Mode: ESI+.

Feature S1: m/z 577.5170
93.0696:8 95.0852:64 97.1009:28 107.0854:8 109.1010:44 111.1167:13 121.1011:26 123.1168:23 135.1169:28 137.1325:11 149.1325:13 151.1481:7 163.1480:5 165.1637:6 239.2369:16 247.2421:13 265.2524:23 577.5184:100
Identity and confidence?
Ion formula C37H69O4+; adduct and structure open. Estimated probability 1.00. It comes off at 28.6 min.
Peak assignments: m/z 93.0696 C7H9+ | m/z 95.0852 C7H11+ | m/z 97.1009 C7H13+ | m/z 107.0854 C8H11+ | m/z 109.1010 C8H13+ | m/z 111.1167 C8H15+ | m/z 121.1011 C9H13+ | m/z 123.1168 C9H15+ | m/z 135.1169 C10H15+ | m/z 137.1325 C10H17+ | m/z 149.1325 C11H17+ | m/z 151.1481 C11H19+ | m/z 163.1480 C12H19+ | m/z 165.1637 C12H21+ | m/z 239.2369 C16H31O+ | m/z 247.2421 C18H31+ | m/z 265.2524 C18H33O+ | m/z 577.5184 C37H69O4+ (precursor)

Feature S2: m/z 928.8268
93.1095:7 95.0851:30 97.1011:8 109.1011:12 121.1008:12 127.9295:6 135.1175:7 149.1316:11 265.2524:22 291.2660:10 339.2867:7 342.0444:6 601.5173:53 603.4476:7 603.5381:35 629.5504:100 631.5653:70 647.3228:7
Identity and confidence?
Lipid: TG 56:4 (C59H106O6, [M+NH4]+). Sum composition; the individual chains are not resolved. It comes off at 28.0 min.
Peak assignments: m/z 95.0851 C7H11+ | m/z 97.1011 C7H13+ | m/z 109.1011 C8H13+ | m/z 121.1008 C9H13+ | m/z 135.1175 C10H15+ | m/z 149.1316 C11H17+ | m/z 265.2524 C18H33O+ | m/z 601.5173 C39H69O4+ | m/z 629.5504 C41H73O4+ | m/z 631.5653 C41H75O4+

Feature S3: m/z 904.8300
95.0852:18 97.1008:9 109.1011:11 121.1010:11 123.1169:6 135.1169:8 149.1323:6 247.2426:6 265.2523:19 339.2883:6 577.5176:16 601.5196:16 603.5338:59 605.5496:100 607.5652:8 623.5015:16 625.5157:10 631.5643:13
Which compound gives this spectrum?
Lipid: TG 54:2 (C57H106O6, [M+NH4]+). Sum composition; the individual chains are not resolved. It comes off at 28.8 min.
Peak assignments: m/z 95.0852 C7H11+ | m/z 97.1008 C7H13+ | m/z 109.1011 C8H13+ | m/z 121.1010 C9H13+ | m/z 123.1169 C9H15+ | m/z 135.1169 C10H15+ | m/z 149.1323 C11H17+ | m/z 247.2426 C18H31+ | m/z 265.2523 C18H33O+ | m/z 339.2883 C21H39O3+ | m/z 577.5176 C37H69O4+ | m/z 603.5338 C39H71O4+ | m/z 605.5496 C39H73O4+ | m/z 607.5652 C39H75O4+ | m/z 631.5643 C41H75O4+

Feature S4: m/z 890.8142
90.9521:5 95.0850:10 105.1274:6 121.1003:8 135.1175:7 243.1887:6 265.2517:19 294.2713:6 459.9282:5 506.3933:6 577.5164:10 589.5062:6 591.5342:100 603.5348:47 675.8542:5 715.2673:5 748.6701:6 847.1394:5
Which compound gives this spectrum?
triacylglycerol; TG 53:2; C56H104O6; [M+NH4]+. Sum composition; the individual chains are not resolved. It comes off at 28.3 min.
Peak assignments: m/z 95.0850 C7H11+ | m/z 121.1003 C9H13+ | m/z 135.1175 C10H15+ | m/z 265.2517 C18H33O+ | m/z 577.5164 C37H69O4+ | m/z 591.5342 C38H71O4+ | m/z 603.5348 C39H71O4+

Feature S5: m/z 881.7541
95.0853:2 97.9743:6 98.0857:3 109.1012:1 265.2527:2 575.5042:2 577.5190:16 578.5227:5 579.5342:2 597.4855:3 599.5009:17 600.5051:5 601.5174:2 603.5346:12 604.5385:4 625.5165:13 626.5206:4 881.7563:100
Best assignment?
C55H102NaO6+; most likely C55H102O6 as [M+Na]+. No structure assigned. Estimated probability 0.96. It comes off at 28.1 min.
Peak assignments: m/z 95.0853 C7H11+ | m/z 109.1012 C8H13+ | m/z 265.2527 C18H33O+ | m/z 575.5042 C37H67O4+ | m/z 577.5190 C37H69O4+ | m/z 597.4855 C37H66NaO4+ | m/z 603.5346 C39H71O4+ | m/z 625.5165 C39H70NaO4+ | m/z 881.7563 C55H102NaO6+ (precursor)

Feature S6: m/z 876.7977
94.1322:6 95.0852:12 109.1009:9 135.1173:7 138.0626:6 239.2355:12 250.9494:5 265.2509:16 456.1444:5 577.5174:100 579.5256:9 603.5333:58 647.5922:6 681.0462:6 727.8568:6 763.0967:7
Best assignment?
triacylglycerol; TG 52:2; C55H102O6; [M+NH4]+. It comes off at 28.3 min.
Peak assignments: m/z 95.0852 C7H11+ | m/z 109.1009 C8H13+ | m/z 135.1173 C10H15+ | m/z 577.5174 C37H69O4+ | m/z 603.5333 C39H71O4+

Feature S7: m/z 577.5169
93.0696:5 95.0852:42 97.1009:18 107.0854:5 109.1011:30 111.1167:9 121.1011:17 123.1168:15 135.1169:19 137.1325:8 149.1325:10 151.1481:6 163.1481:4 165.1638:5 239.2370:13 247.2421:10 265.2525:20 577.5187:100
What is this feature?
Ion formula C37H69O4+; adduct and structure open. Class: Glycerolipids. Estimated probability 1.00. It comes off at 28.0 min.
Peak assignments: m/z 93.0696 C7H9+ | m/z 95.0852 C7H11+ | m/z 97.1009 C7H13+ | m/z 107.0854 C8H11+ | m/z 109.1011 C8H13+ | m/z 111.1167 C8H15+ | m/z 121.1011 C9H13+ | m/z 123.1168 C9H15+ | m/z 135.1169 C10H15+ | m/z 137.1325 C10H17+ | m/z 149.1325 C11H17+ | m/z 151.1481 C11H19+ | m/z 163.1481 C12H19+ | m/z 165.1638 C12H21+ | m/z 239.2370 C16H31O+ | m/z 247.2421 C18H31+ | m/z 265.2525 C18H33O+ | m/z 577.5187 C37H69O4+ (precursor)

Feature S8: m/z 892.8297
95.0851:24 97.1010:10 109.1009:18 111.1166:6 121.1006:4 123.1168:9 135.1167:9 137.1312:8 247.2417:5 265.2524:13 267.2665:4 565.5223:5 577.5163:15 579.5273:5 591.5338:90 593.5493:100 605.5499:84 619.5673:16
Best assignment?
Level 3: TG 53:1 | C56H106O6 | [M+NH4]+. It comes off at 28.7 min.
Peak assignments: m/z 95.0851 C7H11+ | m/z 97.1010 C7H13+ | m/z 109.1009 C8H13+ | m/z 111.1166 C8H15+ | m/z 121.1006 C9H13+ | m/z 123.1168 C9H15+ | m/z 135.1167 C10H15+ | m/z 247.2417 C18H31+ | m/z 265.2524 C18H33O+ | m/z 591.5338 C38H71O4+ | m/z 593.5493 C38H73O4+ | m/z 605.5499 C39H73O4+ | m/z 619.5673 C40H75O4+

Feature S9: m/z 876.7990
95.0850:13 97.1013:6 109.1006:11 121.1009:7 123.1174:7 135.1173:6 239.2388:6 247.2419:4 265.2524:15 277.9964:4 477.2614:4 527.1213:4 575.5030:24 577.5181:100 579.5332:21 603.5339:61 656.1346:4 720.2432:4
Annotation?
[M+NH4]+ of TG 52:2, C55H102O6 (rule-based lipid annotation). It comes off at 28.2 min.
Peak assignments: m/z 95.0850 C7H11+ | m/z 97.1013 C7H13+ | m/z 109.1006 C8H13+ | m/z 121.1009 C9H13+ | m/z 123.1174 C9H15+ | m/z 135.1173 C10H15+ | m/z 247.2419 C18H31+ | m/z 265.2524 C18H33O+ | m/z 575.5030 C37H67O4+ | m/z 577.5181 C37H69O4+ | m/z 579.5332 C37H71O4+ | m/z 603.5339 C39H71O4+

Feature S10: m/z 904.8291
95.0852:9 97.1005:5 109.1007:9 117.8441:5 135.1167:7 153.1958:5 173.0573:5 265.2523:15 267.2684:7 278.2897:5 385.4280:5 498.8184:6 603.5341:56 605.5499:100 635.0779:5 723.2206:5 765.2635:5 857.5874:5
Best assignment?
triacylglycerol; TG 54:2; C57H106O6; [M+NH4]+. It comes off at 28.6 min.
Peak assignments: m/z 95.0852 C7H11+ | m/z 97.1005 C7H13+ | m/z 109.1007 C8H13+ | m/z 135.1167 C10H15+ | m/z 265.2523 C18H33O+ | m/z 267.2684 C18H35O+ | m/z 603.5341 C39H71O4+ | m/z 605.5499 C39H73O4+

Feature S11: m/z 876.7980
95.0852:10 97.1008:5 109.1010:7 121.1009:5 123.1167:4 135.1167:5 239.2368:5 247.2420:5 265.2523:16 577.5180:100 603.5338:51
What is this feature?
[M+NH4]+ of TG 52:2, C55H102O6 (rule-based lipid annotation). It comes off at 27.9 min.
Peak assignments: m/z 95.0852 C7H11+ | m/z 97.1008 C7H13+ | m/z 109.1010 C8H13+ | m/z 121.1009 C9H13+ | m/z 135.1167 C10H15+ | m/z 239.2368 C16H31O+ | m/z 247.2420 C18H31+ | m/z 265.2523 C18H33O+ | m/z 577.5180 C37H69O4+ | m/z 603.5338 C39H71O4+

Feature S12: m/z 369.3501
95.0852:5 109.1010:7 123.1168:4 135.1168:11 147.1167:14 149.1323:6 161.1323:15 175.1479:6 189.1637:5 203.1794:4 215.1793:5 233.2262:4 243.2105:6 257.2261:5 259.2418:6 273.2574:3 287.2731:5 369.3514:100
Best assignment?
Ion formula C27H45+; adduct and structure open. Estimated probability 1.00. It comes off at 28.1 min.
Peak assignments: m/z 95.0852 C7H11+ | m/z 109.1010 C8H13+ | m/z 123.1168 C9H15+ | m/z 135.1168 C10H15+ | m/z 147.1167 C11H15+ | m/z 149.1323 C11H17+ | m/z 161.1323 C12H17+ | m/z 175.1479 C13H19+ (C14H26 lost) | m/z 189.1637 C14H21+ (C13H24 lost) | m/z 203.1794 C15H23+ (C12H22 lost) | m/z 215.1793 C16H23+ (C11H22 lost) | m/z 233.2262 C17H29+ (C10H16 lost) | m/z 243.2105 C18H27+ (C9H18 lost) | m/z 257.2261 C19H29+ (C8H16 lost) | m/z 259.2418 C19H31+ (C8H14 lost) | m/z 273.2574 C20H33+ (C7H12 lost) | m/z 287.2731 C21H35+ (C6H10 lost) | m/z 369.3514 C27H45+ (precursor)

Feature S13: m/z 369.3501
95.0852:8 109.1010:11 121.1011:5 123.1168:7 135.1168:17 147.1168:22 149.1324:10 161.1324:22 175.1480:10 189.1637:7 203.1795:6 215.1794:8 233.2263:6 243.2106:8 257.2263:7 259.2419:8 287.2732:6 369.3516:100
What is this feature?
Ion formula C27H45+; adduct and structure open. Estimated probability 1.00. It comes off at 28.6 min.
Peak assignments: m/z 95.0852 C7H11+ | m/z 109.1010 C8H13+ | m/z 121.1011 C9H13+ | m/z 123.1168 C9H15+ | m/z 135.1168 C10H15+ | m/z 147.1168 C11H15+ | m/z 149.1324 C11H17+ | m/z 161.1324 C12H17+ | m/z 175.1480 C13H19+ (C14H26 lost) | m/z 189.1637 C14H21+ (C13H24 lost) | m/z 203.1795 C15H23+ (C12H22 lost) | m/z 215.1794 C16H23+ (C11H22 lost) | m/z 233.2263 C17H29+ (C10H16 lost) | m/z 243.2106 C18H27+ (C9H18 lost) | m/z 257.2263 C19H29+ (C8H16 lost) | m/z 259.2419 C19H31+ (C8H14 lost) | m/z 287.2732 C21H35+ (C6H10 lost) | m/z 369.3516 C27H45+ (precursor)

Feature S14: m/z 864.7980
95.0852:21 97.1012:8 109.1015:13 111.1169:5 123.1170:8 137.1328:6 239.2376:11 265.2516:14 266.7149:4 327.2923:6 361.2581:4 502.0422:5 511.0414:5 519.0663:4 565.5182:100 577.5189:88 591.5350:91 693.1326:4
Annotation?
[M+NH4]+ of TG 51:1, C54H102O6 (rule-based lipid annotation). Sum composition; the individual chains are not resolved. It comes off at 28.1 min.
Peak assignments: m/z 95.0852 C7H11+ | m/z 97.1012 C7H13+ | m/z 109.1015 C8H13+ | m/z 111.1169 C8H15+ | m/z 123.1170 C9H15+ | m/z 137.1328 C10H17+ | m/z 239.2376 C16H31O+ | m/z 265.2516 C18H33O+ | m/z 361.2581 C19H37O6+ | m/z 565.5182 C36H69O4+ | m/z 577.5189 C37H69O4+ | m/z 591.5350 C38H71O4+

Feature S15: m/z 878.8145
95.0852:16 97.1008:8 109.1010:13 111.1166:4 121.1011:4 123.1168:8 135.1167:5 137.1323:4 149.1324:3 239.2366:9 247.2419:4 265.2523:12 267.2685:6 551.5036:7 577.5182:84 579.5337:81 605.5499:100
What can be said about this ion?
Lipid: TG 52:1 (C55H104O6, [M+NH4]+). It comes off at 28.5 min.
Peak assignments: m/z 95.0852 C7H11+ | m/z 97.1008 C7H13+ | m/z 109.1010 C8H13+ | m/z 111.1166 C8H15+ | m/z 121.1011 C9H13+ | m/z 123.1168 C9H15+ | m/z 135.1167 C10H15+ | m/z 239.2366 C16H31O+ | m/z 265.2523 C18H33O+ | m/z 267.2685 C18H35O+ | m/z 551.5036 C35H67O4+ | m/z 577.5182 C37H69O4+ | m/z 579.5337 C37H71O4+ | m/z 605.5499 C39H73O4+

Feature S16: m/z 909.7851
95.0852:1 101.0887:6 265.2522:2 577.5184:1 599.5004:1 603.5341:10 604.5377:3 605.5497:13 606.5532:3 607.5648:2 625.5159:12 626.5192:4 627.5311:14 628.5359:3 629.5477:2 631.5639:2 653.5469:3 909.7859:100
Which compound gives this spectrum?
C57H106NaO6+; most likely C57H106O6 as [M+Na]+. No structure assigned. Class: Glycerolipids. Estimated probability 0.95. It comes off at 28.7 min.
Peak assignments: m/z 95.0852 C7H11+ | m/z 265.2522 C18H33O+ | m/z 599.5004 C37H68NaO4+ | m/z 625.5159 C39H70NaO4+ | m/z 627.5311 C39H72NaO4+ | m/z 653.5469 C41H74NaO4+ | m/z 909.7859 C57H106NaO6+ (precursor)

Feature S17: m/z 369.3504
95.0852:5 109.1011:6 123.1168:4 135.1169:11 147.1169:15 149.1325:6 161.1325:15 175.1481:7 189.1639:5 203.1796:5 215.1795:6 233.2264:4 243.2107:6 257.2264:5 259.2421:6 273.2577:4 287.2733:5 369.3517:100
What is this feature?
Ion formula C27H45+; adduct and structure open. Class: Steroids and steroid derivatives. Estimated probability 1.00. It comes off at 28.2 min.
Peak assignments: m/z 95.0852 C7H11+ | m/z 109.1011 C8H13+ | m/z 123.1168 C9H15+ | m/z 135.1169 C10H15+ | m/z 147.1169 C11H15+ | m/z 149.1325 C11H17+ | m/z 161.1325 C12H17+ | m/z 175.1481 C13H19+ (C14H26 lost) | m/z 189.1639 C14H21+ (C13H24 lost) | m/z 203.1796 C15H23+ (C12H22 lost) | m/z 215.1795 C16H23+ (C11H22 lost) | m/z 233.2264 C17H29+ (C10H16 lost) | m/z 243.2107 C18H27+ (C9H18 lost) | m/z 257.2264 C19H29+ (C8H16 lost) | m/z 259.2421 C19H31+ (C8H14 lost) | m/z 273.2577 C20H33+ (C7H12 lost) | m/z 287.2733 C21H35+ (C6H10 lost) | m/z 369.3517 C27H45+ (precursor)

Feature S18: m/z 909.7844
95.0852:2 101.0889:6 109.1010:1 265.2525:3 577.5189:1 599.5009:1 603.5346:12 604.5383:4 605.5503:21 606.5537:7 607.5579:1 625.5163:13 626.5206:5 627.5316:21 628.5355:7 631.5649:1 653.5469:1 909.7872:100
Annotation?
C57H106NaO6+; most likely C57H106O6 as [M+Na]+. No structure assigned. Class: Glycerolipids. Estimated probability 0.95. It comes off at 28.5 min.
Peak assignments: m/z 95.0852 C7H11+ | m/z 109.1010 C8H13+ | m/z 265.2525 C18H33O+ | m/z 577.5189 C37H69O4+ | m/z 603.5346 C39H71O4+ | m/z 605.5503 C39H73O4+ | m/z 625.5163 C39H70NaO4+ | m/z 627.5316 C39H72NaO4+ | m/z 653.5469 C41H74NaO4+ | m/z 909.7872 C57H106NaO6+ (precursor)

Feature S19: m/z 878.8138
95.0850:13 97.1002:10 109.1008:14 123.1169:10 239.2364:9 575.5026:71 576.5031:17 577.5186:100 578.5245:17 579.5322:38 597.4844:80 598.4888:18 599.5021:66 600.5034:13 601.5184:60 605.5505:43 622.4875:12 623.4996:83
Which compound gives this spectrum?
triacylglycerol; TG 52:1; C55H104O6; [M+NH4]+. It comes off at 28.8 min.
Peak assignments: m/z 95.0850 C7H11+ | m/z 97.1002 C7H13+ | m/z 109.1008 C8H13+ | m/z 123.1169 C9H15+ | m/z 239.2364 C16H31O+ | m/z 577.5186 C37H69O4+ | m/z 579.5322 C37H71O4+ | m/z 605.5505 C39H73O4+

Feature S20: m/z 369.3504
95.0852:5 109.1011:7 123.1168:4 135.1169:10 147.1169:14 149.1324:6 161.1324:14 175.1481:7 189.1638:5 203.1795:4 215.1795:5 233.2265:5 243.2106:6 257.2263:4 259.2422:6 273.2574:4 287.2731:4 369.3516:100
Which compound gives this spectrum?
Ion formula C27H45+; adduct and structure open. Class: Steroids and steroid derivatives. Estimated probability 1.00. It comes off at 28.4 min.
Peak assignments: m/z 95.0852 C7H11+ | m/z 109.1011 C8H13+ | m/z 123.1168 C9H15+ | m/z 135.1169 C10H15+ | m/z 147.1169 C11H15+ | m/z 149.1324 C11H17+ | m/z 161.1324 C12H17+ | m/z 175.1481 C13H19+ (C14H26 lost) | m/z 189.1638 C14H21+ (C13H24 lost) | m/z 203.1795 C15H23+ (C12H22 lost) | m/z 215.1795 C16H23+ (C11H22 lost) | m/z 233.2265 C17H29+ (C10H16 lost) | m/z 243.2106 C18H27+ (C9H18 lost) | m/z 257.2263 C19H29+ (C8H16 lost) | m/z 259.2422 C19H31+ (C8H14 lost) | m/z 273.2574 C20H33+ (C7H12 lost) | m/z 287.2731 C21H35+ (C6H10 lost) | m/z 369.3516 C27H45+ (precursor)

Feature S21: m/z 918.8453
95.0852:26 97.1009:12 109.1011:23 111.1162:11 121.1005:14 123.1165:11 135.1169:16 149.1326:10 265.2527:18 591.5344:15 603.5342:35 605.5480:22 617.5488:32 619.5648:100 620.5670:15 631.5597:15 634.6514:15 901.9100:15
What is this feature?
Lipid: TG 55:2 (C58H108O6, [M+NH4]+). Sum composition; the individual chains are not resolved. It comes off at 28.8 min.
Peak assignments: m/z 95.0852 C7H11+ | m/z 97.1009 C7H13+ | m/z 109.1011 C8H13+ | m/z 111.1162 C8H15+ | m/z 121.1005 C9H13+ | m/z 123.1165 C9H15+ | m/z 135.1169 C10H15+ | m/z 149.1326 C11H17+ | m/z 265.2527 C18H33O+ | m/z 591.5344 C38H71O4+ | m/z 603.5342 C39H71O4+ | m/z 605.5480 C39H73O4+ | m/z 617.5488 C40H73O4+ | m/z 619.5648 C40H75O4+ | m/z 634.6514 C42H84NO2+

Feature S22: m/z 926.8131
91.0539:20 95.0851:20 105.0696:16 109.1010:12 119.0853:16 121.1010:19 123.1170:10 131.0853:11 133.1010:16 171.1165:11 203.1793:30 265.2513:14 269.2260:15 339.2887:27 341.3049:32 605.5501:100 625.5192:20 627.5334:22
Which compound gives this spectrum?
Level 3: TG 56:5 | C59H104O6 | [M+NH4]+. It comes off at 27.9 min.
Peak assignments: m/z 91.0539 C7H7+ | m/z 95.0851 C7H11+ | m/z 105.0696 C8H9+ | m/z 109.1010 C8H13+ | m/z 119.0853 C9H11+ | m/z 121.1010 C9H13+ | m/z 123.1170 C9H15+ | m/z 131.0853 C10H11+ | m/z 133.1010 C10H13+ | m/z 171.1165 C13H15+ | m/z 203.1793 C15H23+ | m/z 269.2260 C20H29+ | m/z 339.2887 C21H39O3+ | m/z 341.3049 C21H41O3+ | m/z 605.5501 C39H73O4+ | m/z 625.5192 C41H69O4+ | m/z 627.5334 C41H71O4+

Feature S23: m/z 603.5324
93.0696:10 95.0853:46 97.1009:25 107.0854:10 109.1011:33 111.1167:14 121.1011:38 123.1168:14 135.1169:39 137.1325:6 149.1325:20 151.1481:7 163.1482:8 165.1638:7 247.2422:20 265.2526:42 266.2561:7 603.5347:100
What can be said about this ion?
Ion formula C39H71O4+; adduct and structure open. Estimated probability 1.00. It comes off at 28.0 min.
Peak assignments: m/z 93.0696 C7H9+ | m/z 95.0853 C7H11+ | m/z 97.1009 C7H13+ | m/z 107.0854 C8H11+ | m/z 109.1011 C8H13+ | m/z 111.1167 C8H15+ | m/z 121.1011 C9H13+ | m/z 123.1168 C9H15+ | m/z 135.1169 C10H15+ | m/z 137.1325 C10H17+ | m/z 149.1325 C11H17+ | m/z 151.1481 C11H19+ | m/z 163.1482 C12H19+ | m/z 165.1638 C12H21+ | m/z 247.2422 C18H31+ | m/z 265.2526 C18H33O+ | m/z 603.5347 C39H71O4+ (precursor)

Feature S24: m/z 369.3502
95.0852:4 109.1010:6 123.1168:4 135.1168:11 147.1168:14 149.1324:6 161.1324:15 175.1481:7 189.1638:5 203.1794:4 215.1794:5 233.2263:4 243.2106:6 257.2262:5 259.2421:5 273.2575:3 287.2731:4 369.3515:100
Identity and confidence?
Ion formula C27H45+; adduct and structure open. Estimated probability 1.00. It comes off at 28.0 min.
Peak assignments: m/z 95.0852 C7H11+ | m/z 109.1010 C8H13+ | m/z 123.1168 C9H15+ | m/z 135.1168 C10H15+ | m/z 147.1168 C11H15+ | m/z 149.1324 C11H17+ | m/z 161.1324 C12H17+ | m/z 175.1481 C13H19+ (C14H26 lost) | m/z 189.1638 C14H21+ (C13H24 lost) | m/z 203.1794 C15H23+ (C12H22 lost) | m/z 215.1794 C16H23+ (C11H22 lost) | m/z 233.2263 C17H29+ (C10H16 lost) | m/z 243.2106 C18H27+ (C9H18 lost) | m/z 257.2262 C19H29+ (C8H16 lost) | m/z 259.2421 C19H31+ (C8H14 lost) | m/z 273.2575 C20H33+ (C7H12 lost) | m/z 287.2731 C21H35+ (C6H10 lost) | m/z 369.3515 C27H45+ (precursor)

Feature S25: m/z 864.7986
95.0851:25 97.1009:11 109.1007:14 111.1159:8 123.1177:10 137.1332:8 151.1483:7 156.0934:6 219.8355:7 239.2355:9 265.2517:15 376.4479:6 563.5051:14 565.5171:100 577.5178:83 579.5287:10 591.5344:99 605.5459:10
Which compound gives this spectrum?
Level 3: TG 51:1 | C54H102O6 | [M+NH4]+. Sum composition; the individual chains are not resolved. It comes off at 28.3 min.
Peak assignments: m/z 95.0851 C7H11+ | m/z 97.1009 C7H13+ | m/z 109.1007 C8H13+ | m/z 111.1159 C8H15+ | m/z 123.1177 C9H15+ | m/z 137.1332 C10H17+ | m/z 151.1483 C11H19+ | m/z 265.2517 C18H33O+ | m/z 563.5051 C36H67O4+ | m/z 565.5171 C36H69O4+ | m/z 577.5178 C37H69O4+ | m/z 591.5344 C38H71O4+

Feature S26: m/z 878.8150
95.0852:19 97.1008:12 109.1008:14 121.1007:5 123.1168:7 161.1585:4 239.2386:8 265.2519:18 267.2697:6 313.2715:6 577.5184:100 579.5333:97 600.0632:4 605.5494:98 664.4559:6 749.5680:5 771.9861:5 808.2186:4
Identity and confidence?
Level 3: TG 52:1 | C55H104O6 | [M+NH4]+. It comes off at 28.6 min.
Peak assignments: m/z 95.0852 C7H11+ | m/z 97.1008 C7H13+ | m/z 109.1008 C8H13+ | m/z 121.1007 C9H13+ | m/z 123.1168 C9H15+ | m/z 265.2519 C18H33O+ | m/z 577.5184 C37H69O4+ | m/z 579.5333 C37H71O4+ | m/z 605.5494 C39H73O4+

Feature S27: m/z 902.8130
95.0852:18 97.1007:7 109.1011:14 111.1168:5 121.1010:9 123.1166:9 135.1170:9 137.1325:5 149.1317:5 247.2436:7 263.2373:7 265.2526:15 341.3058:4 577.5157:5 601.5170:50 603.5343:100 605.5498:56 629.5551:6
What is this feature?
Lipid: TG 54:3 (C57H104O6, [M+NH4]+). Sum composition; the individual chains are not resolved. It comes off at 28.1 min.
Peak assignments: m/z 95.0852 C7H11+ | m/z 97.1007 C7H13+ | m/z 109.1011 C8H13+ | m/z 111.1168 C8H15+ | m/z 121.1010 C9H13+ | m/z 123.1166 C9H15+ | m/z 135.1170 C10H15+ | m/z 137.1325 C10H17+ | m/z 149.1317 C11H17+ | m/z 263.2373 C18H31O+ | m/z 265.2526 C18H33O+ | m/z 601.5170 C39H69O4+ | m/z 603.5343 C39H71O4+ | m/z 605.5498 C39H73O4+

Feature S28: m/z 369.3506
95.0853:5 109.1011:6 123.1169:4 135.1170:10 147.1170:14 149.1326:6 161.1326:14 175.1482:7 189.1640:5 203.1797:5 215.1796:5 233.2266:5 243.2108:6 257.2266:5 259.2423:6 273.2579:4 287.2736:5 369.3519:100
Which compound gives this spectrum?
Ion formula C27H45+; adduct and structure open. Class: Steroids and steroid derivatives. Estimated probability 1.00. It comes off at 28.8 min.
Peak assignments: m/z 95.0853 C7H11+ | m/z 109.1011 C8H13+ | m/z 123.1169 C9H15+ | m/z 135.1170 C10H15+ | m/z 147.1170 C11H15+ | m/z 149.1326 C11H17+ | m/z 161.1326 C12H17+ | m/z 175.1482 C13H19+ (C14H26 lost) | m/z 189.1640 C14H21+ (C13H24 lost) | m/z 203.1797 C15H23+ (C12H22 lost) | m/z 215.1796 C16H23+ (C11H22 lost) | m/z 233.2266 C17H29+ (C10H16 lost) | m/z 243.2108 C18H27+ (C9H18 lost) | m/z 257.2266 C19H29+ (C8H16 lost) | m/z 259.2423 C19H31+ (C8H14 lost) | m/z 273.2579 C20H33+ (C7H12 lost) | m/z 287.2736 C21H35+ (C6H10 lost) | m/z 369.3519 C27H45+ (precursor)

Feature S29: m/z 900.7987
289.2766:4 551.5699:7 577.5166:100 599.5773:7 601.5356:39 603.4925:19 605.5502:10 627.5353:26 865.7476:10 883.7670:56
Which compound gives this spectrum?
C57H106NO6+; most likely C57H102O6 as [M+NH4]+. No structure assigned. Class: Glycerolipids. Estimated probability 0.94. It comes off at 27.8 min.
Peak assignments: m/z 577.5166 C37H69O4+ | m/z 599.5773 C41H75O2+ | m/z 605.5502 C39H73O4+ | m/z 627.5353 C41H71O4+

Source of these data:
Organism or sample type: Homo sapiens
Extract: modified Folch chloroform/methanol
Method: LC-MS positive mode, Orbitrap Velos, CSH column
Material: plasma
Dataset: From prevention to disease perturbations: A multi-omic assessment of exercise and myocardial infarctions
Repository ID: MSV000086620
